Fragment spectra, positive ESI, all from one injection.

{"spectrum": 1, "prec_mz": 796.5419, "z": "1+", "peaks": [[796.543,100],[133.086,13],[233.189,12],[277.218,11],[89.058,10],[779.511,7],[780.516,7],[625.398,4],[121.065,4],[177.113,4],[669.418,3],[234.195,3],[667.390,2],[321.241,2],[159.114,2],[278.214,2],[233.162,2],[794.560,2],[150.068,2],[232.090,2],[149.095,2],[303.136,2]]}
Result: Composition C40H78NO14+; not identified further. Estimated probability 0.96. Eluted at 12.1 min.
Annotated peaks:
796.543 precursor
779.511 C40H75O14+
667.390 C32H59O14+
321.241 C20H33O3+
303.136 C21H19O2+
149.095 C10H13O+
121.065 C8H9O+
89.058 C4H9O2+

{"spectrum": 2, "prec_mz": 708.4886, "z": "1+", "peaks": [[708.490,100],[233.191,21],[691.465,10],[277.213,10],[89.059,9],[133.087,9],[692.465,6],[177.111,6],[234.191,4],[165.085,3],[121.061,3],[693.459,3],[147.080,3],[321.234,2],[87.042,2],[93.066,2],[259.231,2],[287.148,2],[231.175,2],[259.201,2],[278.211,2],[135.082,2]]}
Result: Composition C36H70NO12+; not identified further. Estimated probability 0.95. Eluted at 9.7 min.
Annotated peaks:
708.490 precursor
691.465 C36H67O12+
287.148 C14H23O6+
278.211 C17H28NO2+
277.213 C18H29O2+
231.175 C16H23O+
147.080 C10H11O+
89.059 C4H9O2+

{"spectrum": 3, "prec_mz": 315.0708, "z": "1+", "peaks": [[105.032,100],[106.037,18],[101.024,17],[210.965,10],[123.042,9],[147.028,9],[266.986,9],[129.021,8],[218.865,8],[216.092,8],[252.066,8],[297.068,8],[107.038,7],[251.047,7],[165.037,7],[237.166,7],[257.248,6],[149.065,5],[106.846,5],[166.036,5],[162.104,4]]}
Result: Composition C13H15O9+; not identified further. This ion alone may not settle the call. Estimated probability 0.98. Eluted at 1.2 min.
Annotated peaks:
165.037 C5H9O6+
147.028 C5H7O5+
123.042 C7H7O2+
105.032 C7H5O+
101.024 C4H5O3+

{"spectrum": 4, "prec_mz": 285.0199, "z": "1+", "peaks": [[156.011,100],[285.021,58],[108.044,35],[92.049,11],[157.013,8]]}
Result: [M+H]+ of Sulfachloropyridazine (C10H9ClN4O2S); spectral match. Nc1ccc(S(=O)(=O)Nc2ccc(Cl)nn2)cc1 Ambiguous: Sulfaclozine (Nc1ccc(S(=O)(=O)Nc2cncc(Cl)n2)cc1) fits too. (Benzenoids > Benzene and substituted derivatives). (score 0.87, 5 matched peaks). Eluted at 2.3 min.
Annotated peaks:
285.021 precursor
156.011 C6H6NO2S+
108.044 C6H6NO+
92.049 C6H6N+

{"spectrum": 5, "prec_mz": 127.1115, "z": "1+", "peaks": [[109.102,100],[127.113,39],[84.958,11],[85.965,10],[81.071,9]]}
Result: Composition C8H15O+; not identified further. Estimated probability 0.99. Eluted at 2.3 min.
Annotated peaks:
127.113 precursor
109.102 C8H13+

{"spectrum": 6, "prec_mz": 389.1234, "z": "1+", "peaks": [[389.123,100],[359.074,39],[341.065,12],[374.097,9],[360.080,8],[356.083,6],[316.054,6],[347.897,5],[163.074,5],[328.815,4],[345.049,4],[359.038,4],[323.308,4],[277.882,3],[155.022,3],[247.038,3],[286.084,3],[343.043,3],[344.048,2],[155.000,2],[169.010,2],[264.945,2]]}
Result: Ion C20H21O8+, likely [M+H]+ of C20H20O8; structure open. Class: Flavonoids. Estimated probability 0.97. Eluted at 6.0 min.
Annotated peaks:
389.123 precursor
359.074 C18H15O8+
341.065 C18H13O7+
163.074 C10H11O2+
Chance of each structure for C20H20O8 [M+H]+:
5-Demethylnobiletin, COc1ccc(-c2cc(=O)c3c(O)c(OC)c(OC)c(OC)c3o2)cc1OC, p=0.14
4'-hydroxy-3',5,6,7,8-pentamethoxyflavone, COc1cc(-c2cc(=O)c3c(OC)c(OC)c(OC)c(OC)c3o2)ccc1O, p=0.04
UNII-8YB4C23QVN, COc1ccc(-c2cc(=O)c3c(OC)c(OC)c(O)c(OC)c3o2)cc1OC, p=0.04
not listed, p=0.78

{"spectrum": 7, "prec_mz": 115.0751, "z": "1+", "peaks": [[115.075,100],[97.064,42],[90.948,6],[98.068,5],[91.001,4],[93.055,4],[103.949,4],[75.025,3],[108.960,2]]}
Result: Ion C6H11O2+, likely [M+H]+ of C6H10O2; structure open. Estimated probability 0.91. Eluted at 1.5 min.
Annotated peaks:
115.075 precursor
97.064 C6H9O+
Chance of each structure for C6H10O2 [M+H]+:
Caprolactone, O=C1CCCCCO1, p=0.31
5-Hexanolide, CC1CCCC(=O)O1, p=0.04
Hexane-2,5-dione, CC(=O)CCC(C)=O, p=0.04
Gamma-Caprolactone, CCC1CCC(=O)O1, p=0.03
not listed, p=0.58

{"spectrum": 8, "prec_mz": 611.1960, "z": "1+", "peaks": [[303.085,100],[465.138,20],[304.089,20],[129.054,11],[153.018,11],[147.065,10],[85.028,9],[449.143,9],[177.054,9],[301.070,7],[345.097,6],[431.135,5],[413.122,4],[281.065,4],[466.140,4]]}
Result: [M+H]+ of Hesperidin (C28H34O15); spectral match. c1(OC)ccc(C2CC(=O)c3c(O)cc(OC4OC(COC5OC(C)C(O)C(O)C5O)C(O)C(O)C4O)cc3O2)cc1O The spectrum does not separate it from 7-[(2-O-alpha-L-Rhamnopyranosyl-beta-D-glucopyranosyl)oxy]-4',5-dihydroxy-3'-methoxyflavanone (COc1cc(C2CC(=O)c3c(O)cc(OC4OC(CO)C(O)C(O)C4OC4OC(C)C(O)C(O)C4O)cc3O2)ccc1O). Compound class: Phenylpropanoids and polyketides / Flavonoids. Eluted at 2.8 min.
Annotated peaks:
465.138 C22H25O11+
449.143 C22H25O10+
413.122 C22H21O8+
345.097 C18H17O7+
303.085 C16H15O6+
177.054 C10H9O3+
153.018 C7H5O4+
147.065 C6H11O4+
129.054 C6H9O3+
85.028 C4H5O2+

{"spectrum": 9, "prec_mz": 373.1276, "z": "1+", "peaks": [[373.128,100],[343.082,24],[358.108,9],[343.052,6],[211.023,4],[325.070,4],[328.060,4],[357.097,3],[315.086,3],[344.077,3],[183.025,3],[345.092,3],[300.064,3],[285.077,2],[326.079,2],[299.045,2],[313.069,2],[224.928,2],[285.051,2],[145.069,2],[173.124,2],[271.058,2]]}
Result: Ion C20H21O7+, likely [M+H]+ of C20H20O7; structure open. Class: Flavonoids. Estimated probability 0.90. Eluted at 5.7 min.
Annotated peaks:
373.128 precursor
357.097 C19H17O7+
343.082 C18H15O7+
325.070 C18H13O6+
315.086 C17H15O6+
313.069 C17H13O6+
285.077 C16H13O5+
271.058 C15H11O5+
211.023 C9H7O6+
Chance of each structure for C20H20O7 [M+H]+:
Tangeritin, COc1ccc(-c2cc(=O)c3c(OC)c(OC)c(OC)c(OC)c3o2)cc1, p=0.20
Auranetin, COc1ccc(-c2oc3c(OC)c(OC)c(OC)cc3c(=O)c2OC)cc1, p=0.08
Sinensetin, COc1ccc(-c2cc(=O)c3c(OC)c(OC)c(OC)cc3o2)cc1OC, p=0.03
not listed, p=0.69

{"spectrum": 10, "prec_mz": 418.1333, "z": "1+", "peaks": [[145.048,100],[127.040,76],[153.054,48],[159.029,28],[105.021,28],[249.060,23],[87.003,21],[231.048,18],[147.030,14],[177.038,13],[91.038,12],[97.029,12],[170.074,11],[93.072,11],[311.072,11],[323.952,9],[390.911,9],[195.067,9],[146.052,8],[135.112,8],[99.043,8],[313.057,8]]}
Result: Composition C17H24NO11+; not identified further. Class: Organooxygen compounds. Estimated probability 1.00. Eluted at 2.5 min.
Annotated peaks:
311.072 C14H15O8+
249.060 C9H13O8+
231.048 C9H11O7+
177.038 C6H9O6+
159.029 C6H7O5+
153.054 C8H9O3+
145.048 C6H9O4+
127.040 C6H7O3+
99.043 C5H7O2+
97.029 C5H5O2+
91.038 C3H7O3+

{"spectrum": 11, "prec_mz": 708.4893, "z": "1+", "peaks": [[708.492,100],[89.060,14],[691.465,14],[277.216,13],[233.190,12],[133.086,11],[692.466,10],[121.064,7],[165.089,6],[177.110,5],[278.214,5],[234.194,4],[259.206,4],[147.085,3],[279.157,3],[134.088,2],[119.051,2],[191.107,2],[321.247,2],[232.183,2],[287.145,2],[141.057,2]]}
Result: Ion C36H70NO12+, likely [M+NH4]+ of C36H66O12; structure open. Estimated probability 0.94. Eluted at 10.3 min.
Annotated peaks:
708.492 precursor
691.465 C36H67O12+
287.145 C14H23O6+
279.157 C16H23O4+
277.216 C18H29O2+
259.206 C18H27O+
191.107 C12H15O2+
165.089 C10H13O2+
121.064 C8H9O+
89.060 C4H9O2+
Chance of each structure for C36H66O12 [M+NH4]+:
Octoxynol-11, CC(C)(C)CC(C)(C)c1ccc(OCCOCCOCCOCCOCCOCCOCCOCCOCCOCCOCCO)cc1, p=0.51
CCCCCCCCc1ccc(OCCOCCOCCOCCOCCOCCOCCOCCOCCOCCOCCO)cc1, p=0.11
not listed, p=0.38

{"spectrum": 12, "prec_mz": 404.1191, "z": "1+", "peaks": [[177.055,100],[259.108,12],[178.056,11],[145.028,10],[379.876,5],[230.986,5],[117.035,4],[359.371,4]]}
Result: Composition C16H22NO11+; not identified further. This ion alone may not settle the call. Estimated probability 0.97. Eluted at 1.7 min.
Annotated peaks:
177.055 C10H9O3+
145.028 C9H5O2+

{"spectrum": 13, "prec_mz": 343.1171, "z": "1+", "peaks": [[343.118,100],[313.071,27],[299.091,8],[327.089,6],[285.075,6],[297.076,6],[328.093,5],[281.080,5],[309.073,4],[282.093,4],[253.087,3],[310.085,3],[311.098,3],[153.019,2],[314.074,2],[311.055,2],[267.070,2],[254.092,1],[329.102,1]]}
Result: Scutellarein tetramethyl ether, COc1ccc(-c2cc(=O)c3c(OC)c(OC)c(OC)cc3o2)cc1 or a close isomer (C19H18O6, [M+H]+). Class: Flavonoids. Estimated probability 0.98. Eluted at 5.3 min.
Annotated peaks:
343.118 precursor
329.102 C18H17O6+
313.071 C17H13O6+
309.073 C18H13O5+
299.091 C17H15O5+
297.076 C17H13O5+
285.075 C16H13O5+
281.080 C17H13O4+
253.087 C16H13O3+
153.019 C7H5O4+
Chance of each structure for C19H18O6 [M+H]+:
Scutellarein tetramethyl ether, COc1ccc(-c2cc(=O)c3c(OC)c(OC)c(OC)cc3o2)cc1, p=0.40
2-(4-hydroxy-3-methylphenyl)-5,6,7-trimethoxychromen-4-one, COc1cc2oc(-c3ccc(O)c(C)c3)cc(=O)c2c(OC)c1OC, p=0.03
not listed, p=0.57

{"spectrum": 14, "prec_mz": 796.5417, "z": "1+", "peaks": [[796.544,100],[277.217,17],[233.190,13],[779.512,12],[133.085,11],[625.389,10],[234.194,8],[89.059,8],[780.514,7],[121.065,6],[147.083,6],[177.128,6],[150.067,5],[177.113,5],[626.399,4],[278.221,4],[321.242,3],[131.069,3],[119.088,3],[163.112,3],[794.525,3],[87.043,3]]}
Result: Composition C40H78NO14+; not identified further. Estimated probability 0.96. Eluted at 12.6 min.
Annotated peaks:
796.544 precursor
780.514 C39H74NO14+
779.512 C40H75O14+
321.242 C20H33O3+
277.217 C18H29O2+
177.128 C12H17O+
163.112 C11H15O+
131.069 C6H11O3+
121.065 C8H9O+
89.059 C4H9O2+
87.043 C4H7O2+

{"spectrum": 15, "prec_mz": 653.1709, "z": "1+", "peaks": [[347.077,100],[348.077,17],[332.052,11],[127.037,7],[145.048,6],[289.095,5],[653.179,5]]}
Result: Composition C29H33O17+; not identified further. Estimated probability 1.00. Eluted at 3.0 min.
Annotated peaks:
347.077 C17H15O8+
145.048 C6H9O4+

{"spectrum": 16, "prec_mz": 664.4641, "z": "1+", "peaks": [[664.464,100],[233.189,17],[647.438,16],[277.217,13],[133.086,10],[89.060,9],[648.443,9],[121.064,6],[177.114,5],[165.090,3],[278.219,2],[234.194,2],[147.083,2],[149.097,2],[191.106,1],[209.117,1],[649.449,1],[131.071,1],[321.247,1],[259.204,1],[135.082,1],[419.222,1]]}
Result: Composition C34H66NO11+; not identified further. Class: Benzene and substituted derivatives. Estimated probability 0.99. Eluted at 13.6 min.
Annotated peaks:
664.464 precursor
647.438 C34H63O11+
419.222 C20H35O9+
277.217 C18H29O2+
259.204 C18H27O+
209.117 C12H17O3+
191.106 C12H15O2+
165.090 C10H13O2+
135.082 C9H11O+
131.071 C6H11O3+
121.064 C8H9O+
89.060 C4H9O2+

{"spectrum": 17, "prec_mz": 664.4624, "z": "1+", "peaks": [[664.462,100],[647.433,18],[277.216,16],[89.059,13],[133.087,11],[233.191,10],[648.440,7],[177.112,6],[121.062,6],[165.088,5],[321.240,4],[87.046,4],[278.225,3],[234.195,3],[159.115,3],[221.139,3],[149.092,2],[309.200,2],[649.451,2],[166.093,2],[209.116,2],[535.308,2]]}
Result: Ion C34H66NO11+, likely [M+NH4]+ of C34H62O11; structure open. Class: Benzene and substituted derivatives. Estimated probability 0.95. Eluted at 9.7 min.
Annotated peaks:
664.462 precursor
647.433 C34H63O11+
535.308 C26H47O11+
321.240 C20H33O3+
277.216 C18H29O2+
209.116 C12H17O3+
159.115 C12H15+
89.059 C4H9O2+
Chance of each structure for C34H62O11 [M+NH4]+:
Oxtoxynol-10, CC(C)(C)CC(C)(C)c1ccc(OCCOCCOCCOCCOCCOCCOCCOCCOCCOCCO)cc1, p=0.58
CCCCCCCCc1ccc(OCCOCCOCCOCCOCCOCCOCCOCCOCCOCCO)cc1, p=0.06
CCCCCC(C)(C)c1ccc(OCCOCCOCCOCCOCCOCCOCCOCCOCCOCCO)cc1, p=0.04
CC(C)(C)c1ccc(OCCOCCOCCOCCOCCOCCOCCOCCOCCOCCO)c(C(C)(C)C)c1, p=0.03
not listed, p=0.29

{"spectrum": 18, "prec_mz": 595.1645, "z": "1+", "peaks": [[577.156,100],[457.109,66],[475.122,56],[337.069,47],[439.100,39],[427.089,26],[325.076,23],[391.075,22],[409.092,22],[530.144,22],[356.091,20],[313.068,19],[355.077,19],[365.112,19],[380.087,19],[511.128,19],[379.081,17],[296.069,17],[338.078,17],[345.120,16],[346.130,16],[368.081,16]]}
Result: Composition C27H31O15+; not identified further. Estimated probability 1.00. Eluted at 1.9 min.
Annotated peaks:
577.156 C27H29O14+
475.122 C23H23O11+
457.109 C23H21O10+
427.089 C18H19O12+
355.077 C19H15O7+
345.120 C15H21O9+
337.069 C19H13O6+
325.076 C11H17O11+
313.068 C17H13O6+

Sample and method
Source: Citrus sinensis
Mass spectrometer: maXis 4G
Study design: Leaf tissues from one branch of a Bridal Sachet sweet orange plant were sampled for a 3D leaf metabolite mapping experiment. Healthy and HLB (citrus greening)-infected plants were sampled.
Material: leaf
Extract: ethanol (100%)
Data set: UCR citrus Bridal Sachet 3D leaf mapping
